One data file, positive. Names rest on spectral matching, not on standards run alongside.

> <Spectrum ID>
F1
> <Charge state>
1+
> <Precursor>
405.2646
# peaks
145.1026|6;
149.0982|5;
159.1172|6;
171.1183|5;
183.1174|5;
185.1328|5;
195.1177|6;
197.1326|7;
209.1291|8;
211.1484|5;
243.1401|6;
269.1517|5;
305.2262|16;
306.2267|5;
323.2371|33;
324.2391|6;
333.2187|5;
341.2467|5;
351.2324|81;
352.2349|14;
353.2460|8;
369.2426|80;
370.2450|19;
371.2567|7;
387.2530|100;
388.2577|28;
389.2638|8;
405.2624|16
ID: Putatively 3a-7,12-diketo-cholanic-acid (C24H36O5, [M+H]+): CC(CCC(=O)O)C1CCC2C3C(=O)CC4CC(O)CCC4(C)C3CC(=O)C12C. Elutes at 246 s.
Peak formulas, by exact mass: m/z 185.1328 C14H17+; m/z 195.1177 C15H15+; m/z 197.1326 C15H17+; m/z 211.1484 C16H19+ loss of C8H18O5; m/z 305.2262 C23H29+ loss of CH8O5; m/z 323.2371 C23H31O+ loss of CH6O4; m/z 341.2467 C23H33O2+ loss of CH2O2 + H2O; m/z 351.2324 C24H31O2+ loss of 3 H2O; m/z 369.2426 C24H33O3+ loss of 2 H2O; m/z 387.2530 C24H35O4+ loss of H2O; m/z 405.2624 precursor

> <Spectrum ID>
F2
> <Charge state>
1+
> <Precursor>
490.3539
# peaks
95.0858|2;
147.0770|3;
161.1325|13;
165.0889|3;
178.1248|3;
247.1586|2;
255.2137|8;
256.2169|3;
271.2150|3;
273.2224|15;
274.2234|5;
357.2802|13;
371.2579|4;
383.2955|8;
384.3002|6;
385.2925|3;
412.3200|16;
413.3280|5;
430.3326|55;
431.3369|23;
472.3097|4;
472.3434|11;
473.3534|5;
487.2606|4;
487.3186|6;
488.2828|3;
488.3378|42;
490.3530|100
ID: Likely formula C29H47NO5 ([M+H]+, ion C29H48NO5+). Class: Steroids and steroid derivatives. Elutes at 252 s.
Peak formulas, by exact mass: m/z 95.0858 C7H11+; m/z 161.1325 C12H17+; m/z 273.2224 C19H29O+; m/z 357.2802 C24H37O2+ loss of C5H11NO3; m/z 371.2579 C24H35O3+ loss of C5H13NO2; m/z 383.2955 C26H39O2+ loss of C3H9NO3; m/z 412.3200 C27H42NO2+ loss of C2H6O3; m/z 413.3280 C24H45O5+ loss of C5H3N; m/z 430.3326 C27H44NO3+ loss of C2H4O2; m/z 472.3434 C29H46NO4+ loss of H2O; m/z 490.3530 precursor

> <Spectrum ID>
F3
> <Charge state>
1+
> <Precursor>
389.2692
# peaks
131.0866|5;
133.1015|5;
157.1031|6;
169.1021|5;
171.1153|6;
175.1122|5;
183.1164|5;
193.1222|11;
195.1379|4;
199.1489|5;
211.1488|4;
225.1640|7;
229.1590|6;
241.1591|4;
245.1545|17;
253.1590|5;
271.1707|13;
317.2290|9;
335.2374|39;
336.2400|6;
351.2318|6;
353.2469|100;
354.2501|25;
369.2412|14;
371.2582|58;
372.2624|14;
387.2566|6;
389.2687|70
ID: The ion is C24H37O4+. Elutes at 258 s.
Peak formulas, by exact mass: m/z 131.0866 C10H11+; m/z 133.1015 C10H13+; m/z 169.1021 C13H13+; m/z 175.1122 C12H15O+; m/z 183.1164 C14H15+; m/z 193.1222 C12H17O2+ loss of C12H20O2; m/z 195.1379 C12H19O2+ loss of C12H18O2; m/z 199.1489 C15H19+ loss of C9H18O4; m/z 211.1488 C16H19+ loss of C8H18O4; m/z 225.1640 C17H21+ loss of C7H16O4; m/z 229.1590 C16H21O+ loss of C8H16O3; m/z 241.1591 C17H21O+ loss of C7H16O3; m/z 245.1545 C16H21O2+ loss of C8H16O2; m/z 271.1707 C18H23O2+ loss of C6H14O2; m/z 335.2374 C24H31O+ loss of 3 H2O; m/z 353.2469 C24H33O2+ loss of 2 H2O; m/z 371.2582 C24H35O3+ loss of H2O; m/z 389.2687 precursor

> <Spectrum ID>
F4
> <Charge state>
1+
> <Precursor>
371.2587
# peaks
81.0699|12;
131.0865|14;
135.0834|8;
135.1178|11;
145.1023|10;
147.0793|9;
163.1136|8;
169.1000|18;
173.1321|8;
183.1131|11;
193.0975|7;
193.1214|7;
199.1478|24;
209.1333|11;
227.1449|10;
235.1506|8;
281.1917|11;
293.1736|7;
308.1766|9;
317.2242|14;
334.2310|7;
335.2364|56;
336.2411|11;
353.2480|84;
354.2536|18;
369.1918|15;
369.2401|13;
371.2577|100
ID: The ion is C24H35O3+. Elutes at 259 s.
Peak formulas, by exact mass: m/z 81.0699 C6H9+; m/z 131.0865 C10H11+; m/z 135.1178 C10H15+; m/z 145.1023 C11H13+; m/z 173.1321 C13H17+ loss of C11H18O3; m/z 199.1478 C15H19+ loss of C9H16O3; m/z 209.1333 C16H17+ loss of C8H18O3; m/z 281.1917 C20H25O+ loss of C4H10O2; m/z 335.2364 C24H31O+ loss of 2 H2O; m/z 353.2480 C24H33O2+ loss of H2O; m/z 371.2577 precursor

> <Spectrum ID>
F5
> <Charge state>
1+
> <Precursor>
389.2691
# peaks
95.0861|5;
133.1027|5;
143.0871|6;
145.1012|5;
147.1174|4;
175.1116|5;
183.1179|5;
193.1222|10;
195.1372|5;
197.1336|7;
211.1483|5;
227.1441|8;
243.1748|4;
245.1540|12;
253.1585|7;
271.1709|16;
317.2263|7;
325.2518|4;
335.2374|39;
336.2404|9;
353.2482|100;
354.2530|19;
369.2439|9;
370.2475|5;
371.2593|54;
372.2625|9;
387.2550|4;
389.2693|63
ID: The ion is C24H37O4+. Class: Steroids and steroid derivatives. Elutes at 259 s.
Peak formulas, by exact mass: m/z 95.0861 C7H11+; m/z 145.1012 C11H13+; m/z 147.1174 C11H15+; m/z 175.1116 C12H15O+; m/z 183.1179 C14H15+; m/z 193.1222 C12H17O2+ loss of C12H20O2; m/z 197.1336 C15H17+ loss of C9H20O4; m/z 211.1483 C16H19+ loss of C8H18O4; m/z 227.1441 C16H19O+ loss of C8H18O3; m/z 243.1748 C17H23O+ loss of C7H14O3; m/z 245.1540 C16H21O2+ loss of C8H16O2; m/z 271.1709 C18H23O2+ loss of C6H14O2; m/z 317.2263 C24H29+ loss of H8O4; m/z 325.2518 C23H33O+ loss of CH2O2 + H2O; m/z 335.2374 C24H31O+ loss of 3 H2O; m/z 353.2482 C24H33O2+ loss of 2 H2O; m/z 371.2593 C24H35O3+ loss of H2O; m/z 389.2693 precursor

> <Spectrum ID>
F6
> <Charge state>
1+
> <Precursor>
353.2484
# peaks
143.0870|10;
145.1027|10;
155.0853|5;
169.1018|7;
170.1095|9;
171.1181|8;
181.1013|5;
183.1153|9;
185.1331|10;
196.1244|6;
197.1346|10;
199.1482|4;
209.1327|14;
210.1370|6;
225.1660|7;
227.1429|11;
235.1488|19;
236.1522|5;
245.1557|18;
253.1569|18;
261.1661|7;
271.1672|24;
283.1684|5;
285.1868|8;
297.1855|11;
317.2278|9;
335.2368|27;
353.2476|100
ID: The ion is C24H33O2+. Class: Steroids and steroid derivatives. May be an in-source fragment. Elutes at 259 s.
Peak formulas, by exact mass: m/z 155.0853 C12H11+ loss of C12H22O2; m/z 169.1018 C13H13+ loss of C11H20O2; m/z 170.1095 C13H14+•; m/z 171.1181 C13H15+ loss of C11H18O2; m/z 181.1013 C14H13+ loss of C10H20O2; m/z 185.1331 C14H17+ loss of C10H16O2; m/z 196.1244 C15H16+•; m/z 199.1482 C15H19+ loss of C9H14O2; m/z 209.1327 C16H17+ loss of C8H16O2; m/z 227.1429 C16H19O+ loss of C8H14O; m/z 235.1488 C18H19+ loss of C6H14O2; m/z 283.1684 C19H23O2+ loss of C5H10; m/z 285.1868 C19H25O2+ loss of C5H8; m/z 297.1855 C20H25O2+ loss of C4H8; m/z 317.2278 C24H29+ loss of 2 H2O; m/z 335.2368 C24H31O+ loss of H2O; m/z 353.2476 precursor

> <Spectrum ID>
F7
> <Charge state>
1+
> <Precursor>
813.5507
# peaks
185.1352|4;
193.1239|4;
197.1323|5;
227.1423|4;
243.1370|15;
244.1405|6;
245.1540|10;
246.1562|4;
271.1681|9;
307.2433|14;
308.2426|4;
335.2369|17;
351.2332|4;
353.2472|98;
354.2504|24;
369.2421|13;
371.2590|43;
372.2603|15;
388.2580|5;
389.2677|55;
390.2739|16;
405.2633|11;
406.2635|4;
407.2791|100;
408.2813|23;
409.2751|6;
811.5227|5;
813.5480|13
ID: The ion is C48H77O10+. Elutes at 260 s.
Peak formulas, by exact mass: m/z 197.1323 C15H17+; m/z 245.1540 C16H21O2+; m/z 307.2433 C23H31+; m/z 335.2369 C24H31O+; m/z 351.2332 C24H31O2+; m/z 353.2472 C24H33O2+; m/z 369.2421 C24H33O3+; m/z 371.2590 C24H35O3+; m/z 389.2677 C24H37O4+; m/z 405.2633 C24H37O5+; m/z 407.2791 C24H39O5+; m/z 409.2751 C27H37O3+; m/z 813.5480 precursor

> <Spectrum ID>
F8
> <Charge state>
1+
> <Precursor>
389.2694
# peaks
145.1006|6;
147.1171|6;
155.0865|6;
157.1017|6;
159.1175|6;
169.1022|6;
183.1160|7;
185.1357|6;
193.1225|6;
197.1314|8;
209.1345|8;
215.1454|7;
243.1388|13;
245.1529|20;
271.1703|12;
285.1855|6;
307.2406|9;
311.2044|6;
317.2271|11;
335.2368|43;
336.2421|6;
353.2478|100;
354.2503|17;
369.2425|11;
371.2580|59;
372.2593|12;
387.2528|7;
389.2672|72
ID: The ion is C24H37O4+. Elutes at 260 s.
Peak formulas, by exact mass: m/z 145.1006 C11H13+; m/z 147.1171 C11H15+; m/z 155.0865 C12H11+; m/z 157.1017 C12H13+; m/z 159.1175 C12H15+; m/z 169.1022 C13H13+; m/z 193.1225 C12H17O2+ loss of C12H20O2; m/z 243.1388 C16H19O2+ loss of C8H18O2; m/z 245.1529 C16H21O2+ loss of C8H16O2; m/z 271.1703 C18H23O2+ loss of C6H14O2; m/z 285.1855 C19H25O2+ loss of C5H12O2; m/z 317.2271 C24H29+ loss of H8O4; m/z 335.2368 C24H31O+ loss of 3 H2O; m/z 353.2478 C24H33O2+ loss of 2 H2O; m/z 371.2580 C24H35O3+ loss of H2O; m/z 389.2672 precursor

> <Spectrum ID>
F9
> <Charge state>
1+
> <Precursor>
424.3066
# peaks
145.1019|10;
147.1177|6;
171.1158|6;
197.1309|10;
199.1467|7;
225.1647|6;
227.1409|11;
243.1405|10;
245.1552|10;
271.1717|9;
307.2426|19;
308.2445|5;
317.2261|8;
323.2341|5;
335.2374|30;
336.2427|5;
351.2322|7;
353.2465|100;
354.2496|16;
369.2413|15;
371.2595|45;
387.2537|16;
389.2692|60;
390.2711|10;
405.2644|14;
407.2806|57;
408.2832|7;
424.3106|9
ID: Likely formula C24H38O5 ([M+NH4]+, ion C24H42NO5+). Class: Steroids and steroid derivatives. Elutes at 260 s.
Possible structures for C24H38O5 [M+NH4]+ (probability): 7-Ketodeoxycholic acid, CC(CCC(=O)O)C1CCC2C3C(=O)CC4CC(O)CCC4(C)C3CC(O)C12C, p=0.30; 3alpha,12beta-Dihydroxy-11-oxo-5beta-cholan-24-oic Acid, CC(CCC(=O)O)C1CCC2C3CCC4CC(O)CCC4(C)C3C(=O)C(O)C12C, p=0.04; none of these, p=0.66
Peak formulas, by exact mass: m/z 145.1019 C11H13+; m/z 147.1177 C11H15+; m/z 225.1647 C17H21+ loss of C7H21NO5; m/z 307.2426 C23H31+ loss of CH11NO5; m/z 335.2374 C24H31O+ loss of H11NO4; m/z 353.2465 C24H33O2+ loss of H9NO3; m/z 371.2595 C24H35O3+ loss of 2 H2O + NH3; m/z 389.2692 C24H37O4+ loss of H2O + NH3; m/z 407.2806 C24H39O5+ loss of NH3; m/z 424.3106 precursor

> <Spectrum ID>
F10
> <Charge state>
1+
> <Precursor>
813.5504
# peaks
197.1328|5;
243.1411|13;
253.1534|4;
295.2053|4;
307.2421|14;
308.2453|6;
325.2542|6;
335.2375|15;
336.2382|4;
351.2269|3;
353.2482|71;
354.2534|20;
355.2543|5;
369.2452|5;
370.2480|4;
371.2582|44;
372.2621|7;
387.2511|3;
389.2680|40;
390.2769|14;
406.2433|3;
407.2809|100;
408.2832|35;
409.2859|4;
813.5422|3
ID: The ion is C48H77O10+. Class: Steroids and steroid derivatives. Elutes at 261 s.
Peak formulas, by exact mass: m/z 197.1328 C15H17+; m/z 307.2421 C23H31+; m/z 325.2542 C23H33O+; m/z 335.2375 C24H31O+; m/z 353.2482 C24H33O2+; m/z 369.2452 C24H33O3+; m/z 371.2582 C24H35O3+; m/z 389.2680 C24H37O4+; m/z 390.2769 C24H38O4+•; m/z 407.2809 C24H39O5+

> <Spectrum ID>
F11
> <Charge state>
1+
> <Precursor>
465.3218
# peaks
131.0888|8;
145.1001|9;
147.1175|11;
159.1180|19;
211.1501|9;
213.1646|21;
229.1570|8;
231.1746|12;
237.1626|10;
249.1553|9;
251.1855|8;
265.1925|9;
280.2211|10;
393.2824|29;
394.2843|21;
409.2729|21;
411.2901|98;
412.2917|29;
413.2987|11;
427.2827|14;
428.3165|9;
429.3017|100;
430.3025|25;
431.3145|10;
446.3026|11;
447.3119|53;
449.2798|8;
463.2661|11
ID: The ion is C27H45O6+. Elutes at 264 s.
Peak formulas, by exact mass: m/z 147.1175 C11H15+; m/z 159.1180 C12H15+; m/z 213.1646 C16H21+; m/z 231.1746 C16H23O+; m/z 251.1855 C12H27O5+; m/z 411.2901 C27H39O3+ loss of 3 H2O; m/z 429.3017 C27H41O4+ loss of 2 H2O; m/z 446.3026 C27H42O5+•; m/z 447.3119 C27H43O5+ loss of H2O

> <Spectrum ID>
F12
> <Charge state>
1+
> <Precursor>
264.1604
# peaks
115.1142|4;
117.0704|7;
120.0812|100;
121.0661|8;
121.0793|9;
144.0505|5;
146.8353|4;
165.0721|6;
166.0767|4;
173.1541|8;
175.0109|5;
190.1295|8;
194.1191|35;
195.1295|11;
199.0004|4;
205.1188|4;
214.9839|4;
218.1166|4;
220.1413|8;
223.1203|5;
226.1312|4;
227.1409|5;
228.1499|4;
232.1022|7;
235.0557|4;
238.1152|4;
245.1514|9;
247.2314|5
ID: Likely formula C15H21NO3 ([M+H]+, ion C15H22NO3+). Class: Carboxylic acids and derivatives. Elutes at 265 s.
Peak formulas, by exact mass: m/z 117.0704 C9H9+ loss of C6H13NO3; m/z 120.0812 C8H10N+ loss of C7H12O3; m/z 194.1191 C11H16NO2+ loss of C4H6O

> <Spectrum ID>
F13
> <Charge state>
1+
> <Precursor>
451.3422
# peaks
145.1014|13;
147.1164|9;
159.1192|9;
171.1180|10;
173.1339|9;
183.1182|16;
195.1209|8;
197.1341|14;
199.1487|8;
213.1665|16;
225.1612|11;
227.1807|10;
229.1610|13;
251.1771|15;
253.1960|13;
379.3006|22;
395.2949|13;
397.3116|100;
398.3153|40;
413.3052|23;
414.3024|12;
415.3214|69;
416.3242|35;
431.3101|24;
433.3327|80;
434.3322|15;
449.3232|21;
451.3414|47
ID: The ion is C27H47O5+. Class: Steroids and steroid derivatives. Elutes at 265 s.
Peak formulas, by exact mass: m/z 145.1014 C11H13+; m/z 147.1164 C11H15+; m/z 171.1180 C13H15+; m/z 183.1182 C14H15+; m/z 199.1487 C15H19+; m/z 227.1807 C17H23+; m/z 379.3006 C27H39O+ loss of H8O4; m/z 397.3116 C27H41O2+ loss of 3 H2O; m/z 415.3214 C27H43O3+ loss of 2 H2O; m/z 433.3327 C27H45O4+ loss of H2O; m/z 451.3414 precursor

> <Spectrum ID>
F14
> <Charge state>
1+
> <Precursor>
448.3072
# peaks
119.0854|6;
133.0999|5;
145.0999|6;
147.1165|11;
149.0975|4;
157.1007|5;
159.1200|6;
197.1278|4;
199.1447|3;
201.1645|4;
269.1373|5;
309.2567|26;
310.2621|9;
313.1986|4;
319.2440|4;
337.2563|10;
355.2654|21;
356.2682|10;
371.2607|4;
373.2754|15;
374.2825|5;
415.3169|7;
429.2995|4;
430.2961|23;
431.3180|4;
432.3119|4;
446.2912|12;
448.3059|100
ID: The ion is C26H42NO5+. Class: Steroids and steroid derivatives. Elutes at 270 s.
Peak formulas, by exact mass: m/z 119.0854 C9H11+; m/z 147.1165 C11H15+; m/z 157.1007 C12H13+; m/z 201.1645 C15H21+; m/z 309.2567 C23H33+ loss of C3H9NO5; m/z 319.2440 C24H31+ loss of C2H11NO5; m/z 355.2654 C24H35O2+ loss of C2H7NO3; m/z 371.2607 C24H35O3+ loss of C2H7NO2; m/z 373.2754 C24H37O3+ loss of C2H5NO2; m/z 374.2825 C24H38O3+•; m/z 430.2961 C26H40NO4+ loss of H2O; m/z 448.3059 precursor

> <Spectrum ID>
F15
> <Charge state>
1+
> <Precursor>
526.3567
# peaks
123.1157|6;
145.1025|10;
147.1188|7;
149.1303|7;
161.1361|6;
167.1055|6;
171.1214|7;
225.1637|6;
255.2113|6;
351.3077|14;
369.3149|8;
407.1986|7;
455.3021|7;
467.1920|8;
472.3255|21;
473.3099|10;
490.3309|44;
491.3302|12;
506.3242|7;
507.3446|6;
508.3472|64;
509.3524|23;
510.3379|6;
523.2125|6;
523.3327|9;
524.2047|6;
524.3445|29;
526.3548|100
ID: The ion is C29H52NO5S+. Class: Steroids and steroid derivatives. Elutes at 272 s.
Possible structures for C29H51NO5S [M+H]+ (probability): CCC1C(O)C2C3CCC(C(C)CCC(=O)NS(=O)(=O)C(C)C)C3(C)CCC2C2(C)CCC(O)CC12, p=0.15; none of these, p=0.85
Peak formulas, by exact mass: m/z 161.1361 C9H21S+; m/z 171.1214 C10H19S+; m/z 225.1637 C17H21+; m/z 255.2113 C19H27+; m/z 351.3077 C23H43S+ loss of C6H9NO5; m/z 369.3149 C26H41O+ loss of C3H11NO4S; m/z 472.3255 C29H46NO2S+ loss of 3 H2O; m/z 473.3099 C29H45O3S+ loss of 2 H2O + NH3; m/z 508.3472 C29H50NO4S+ loss of H2O; m/z 510.3379 C29H50O5S+•; m/z 526.3548 precursor

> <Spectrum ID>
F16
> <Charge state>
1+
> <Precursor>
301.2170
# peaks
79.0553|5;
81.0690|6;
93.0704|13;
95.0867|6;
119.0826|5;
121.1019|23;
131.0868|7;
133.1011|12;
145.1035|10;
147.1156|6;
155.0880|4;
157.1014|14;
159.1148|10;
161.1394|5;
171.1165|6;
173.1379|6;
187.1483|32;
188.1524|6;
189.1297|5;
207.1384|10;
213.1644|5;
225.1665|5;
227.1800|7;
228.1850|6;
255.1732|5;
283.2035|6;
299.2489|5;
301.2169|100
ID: The ion is C20H29O2+. Elutes at 274 s.
Peak formulas, by exact mass: m/z 79.0553 C6H7+; m/z 93.0704 C7H9+; m/z 95.0867 C7H11+; m/z 121.1019 C9H13+ loss of C11H16O2; m/z 131.0868 C10H11+ loss of C10H18O2; m/z 133.1011 C10H13+ loss of C10H16O2; m/z 157.1014 C12H13+ loss of C8H16O2; m/z 171.1165 C13H15+ loss of C7H14O2; m/z 187.1483 C14H19+ loss of C6H10O2; m/z 207.1384 C13H19O2+ loss of C7H10; m/z 213.1644 C16H21+ loss of C4H8O2; m/z 227.1800 C17H23+ loss of C3H6O2; m/z 301.2169 precursor

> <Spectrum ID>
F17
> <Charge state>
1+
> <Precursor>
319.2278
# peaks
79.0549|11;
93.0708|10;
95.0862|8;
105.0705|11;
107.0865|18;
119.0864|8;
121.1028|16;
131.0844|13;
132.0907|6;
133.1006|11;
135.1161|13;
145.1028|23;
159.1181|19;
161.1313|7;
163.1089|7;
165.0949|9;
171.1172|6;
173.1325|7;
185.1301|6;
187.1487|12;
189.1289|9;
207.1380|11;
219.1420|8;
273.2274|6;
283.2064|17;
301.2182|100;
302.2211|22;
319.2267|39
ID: The ion is C20H31O3+. Elutes at 275 s.
Peak formulas, by exact mass: m/z 79.0549 C6H7+; m/z 93.0708 C7H9+; m/z 95.0862 C7H11+; m/z 105.0705 C8H9+; m/z 107.0865 C8H11+; m/z 119.0864 C9H11+; m/z 133.1006 C10H13+ loss of C10H18O3; m/z 135.1161 C10H15+ loss of C10H16O3; m/z 159.1181 C12H15+ loss of C8H16O3; m/z 171.1172 C13H15+ loss of C7H16O3; m/z 173.1325 C13H17+ loss of C7H14O3; m/z 187.1487 C14H19+ loss of C6H12O3; m/z 189.1289 C13H17O+ loss of C7H14O2; m/z 207.1380 C13H19O2+ loss of C7H12O; m/z 283.2064 C20H27O+ loss of 2 H2O; m/z 301.2182 C20H29O2+ loss of H2O; m/z 319.2267 precursor

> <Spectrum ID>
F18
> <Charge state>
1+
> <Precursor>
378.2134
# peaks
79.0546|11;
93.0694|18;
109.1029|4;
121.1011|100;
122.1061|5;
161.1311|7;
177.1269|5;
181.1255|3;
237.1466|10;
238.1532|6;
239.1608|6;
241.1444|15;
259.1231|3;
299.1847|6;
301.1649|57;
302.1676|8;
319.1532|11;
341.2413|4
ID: Likely formula C17H28O8 ([M+NH4]+, ion C17H32NO8+). Elutes at 275 s.
Possible structures for C17H28O8 [M+NH4]+ (probability): [5-acetyloxy-3,3-bis(2-acetyloxyethyl)pentyl] acetate, CC(=O)OCCC(CCOC(C)=O)(CCOC(C)=O)CCOC(C)=O, p=0.14; 4,6,8-triacetyloxynonan-2-yl acetate, CC(=O)OC(C)CC(CC(CC(C)OC(C)=O)OC(C)=O)OC(C)=O, p=0.11; [(2R,3R,4R,5S)-3,4,5-triacetyloxynonan-2-yl] acetate, CCCCC(OC(C)=O)C(OC(C)=O)C(OC(C)=O)C(C)OC(C)=O, p=0.06; CC(=O)OCC(CCCCCC(COC(C)=O)OC(C)=O)OC(C)=O (in silico), p=0.03; none of these, p=0.66
Peak formulas, by exact mass: m/z 79.0546 C6H7+; m/z 93.0694 C7H9+; m/z 121.1011 C9H13+; m/z 177.1269 C12H17O+; m/z 241.1444 C13H21O4+ loss of C4H11NO4; m/z 299.1847 C16H27O5+ loss of CH5NO3; m/z 301.1649 C15H25O6+ loss of C2H7NO2

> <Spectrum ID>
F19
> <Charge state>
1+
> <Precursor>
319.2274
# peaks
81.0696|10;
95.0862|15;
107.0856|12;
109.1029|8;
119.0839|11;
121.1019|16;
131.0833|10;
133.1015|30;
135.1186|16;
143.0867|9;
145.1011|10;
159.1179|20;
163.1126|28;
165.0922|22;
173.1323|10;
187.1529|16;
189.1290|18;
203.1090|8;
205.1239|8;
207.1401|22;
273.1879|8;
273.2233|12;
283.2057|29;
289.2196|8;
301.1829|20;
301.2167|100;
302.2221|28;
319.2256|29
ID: The ion is C20H31O3+. Elutes at 276 s.
Peak formulas, by exact mass: m/z 81.0696 C6H9+; m/z 95.0862 C7H11+; m/z 107.0856 C8H11+; m/z 121.1019 C9H13+ loss of C11H18O3; m/z 133.1015 C10H13+ loss of C10H18O3; m/z 143.0867 C11H11+ loss of C9H20O3; m/z 145.1011 C11H13+ loss of C9H18O3; m/z 159.1179 C12H15+ loss of C8H16O3; m/z 163.1126 C11H15O+ loss of C9H16O2; m/z 165.0922 C10H13O2+ loss of C10H18O; m/z 173.1323 C13H17+ loss of C7H14O3; m/z 205.1239 C13H17O2+ loss of C7H14O; m/z 273.2233 C19H29O+ loss of CH2O2; m/z 283.2057 C20H27O+ loss of 2 H2O; m/z 301.2167 C20H29O2+ loss of H2O; m/z 319.2256 precursor

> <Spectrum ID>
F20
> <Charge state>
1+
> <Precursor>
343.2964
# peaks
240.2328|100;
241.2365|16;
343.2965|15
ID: The ion is C19H39N2O3+. Class: Carboxylic acids and derivatives. Elutes at 276 s.
Peak formulas, by exact mass: m/z 240.2328 C15H30NO+ loss of C4H9NO2; m/z 343.2965 precursor

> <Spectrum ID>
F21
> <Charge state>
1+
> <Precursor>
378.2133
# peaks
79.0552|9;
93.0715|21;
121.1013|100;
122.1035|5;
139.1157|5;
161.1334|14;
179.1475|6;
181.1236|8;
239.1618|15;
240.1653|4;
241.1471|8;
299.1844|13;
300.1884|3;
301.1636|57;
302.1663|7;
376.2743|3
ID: Likely formula C17H28O8 ([M+NH4]+, ion C17H32NO8+). Class: Carboxylic acids and derivatives. Elutes at 277 s.
Possible structures for C17H28O8 [M+NH4]+ (probability): [5-acetyloxy-3,3-bis(2-acetyloxyethyl)pentyl] acetate, CC(=O)OCCC(CCOC(C)=O)(CCOC(C)=O)CCOC(C)=O, p=0.14; 4,6,8-triacetyloxynonan-2-yl acetate, CC(=O)OC(C)CC(CC(CC(C)OC(C)=O)OC(C)=O)OC(C)=O, p=0.11; [(2R,3R,4R,5S)-3,4,5-triacetyloxynonan-2-yl] acetate, CCCCC(OC(C)=O)C(OC(C)=O)C(OC(C)=O)C(C)OC(C)=O, p=0.06; CC(=O)OCC(CCCCCC(COC(C)=O)OC(C)=O)OC(C)=O (in silico), p=0.03; none of these, p=0.66
Peak formulas, by exact mass: m/z 79.0552 C6H7+; m/z 121.1013 C9H13+; m/z 161.1334 C12H17+; m/z 181.1236 C11H17O2+ loss of C6H15NO6; m/z 299.1844 C16H27O5+ loss of CH5NO3; m/z 301.1636 C15H25O6+ loss of C2H7NO2

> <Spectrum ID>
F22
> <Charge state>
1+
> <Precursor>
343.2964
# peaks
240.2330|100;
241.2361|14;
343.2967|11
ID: The ion is C19H39N2O3+. Class: Carboxylic acids and derivatives. Elutes at 278 s.
Peak formulas, by exact mass: m/z 240.2330 C15H30NO+ loss of C4H9NO2; m/z 343.2967 precursor

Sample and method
Source: Homo sapiens
Instrument: maXis impact HD
Preparation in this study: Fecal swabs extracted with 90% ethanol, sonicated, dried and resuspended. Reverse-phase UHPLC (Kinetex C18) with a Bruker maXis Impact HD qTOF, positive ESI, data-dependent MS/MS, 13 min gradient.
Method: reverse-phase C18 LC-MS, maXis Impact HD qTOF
Extract: 90% ethanol-water
Material: stool (fecal swab)
Study: American Gut Phase 1 - Metabolomics
Repository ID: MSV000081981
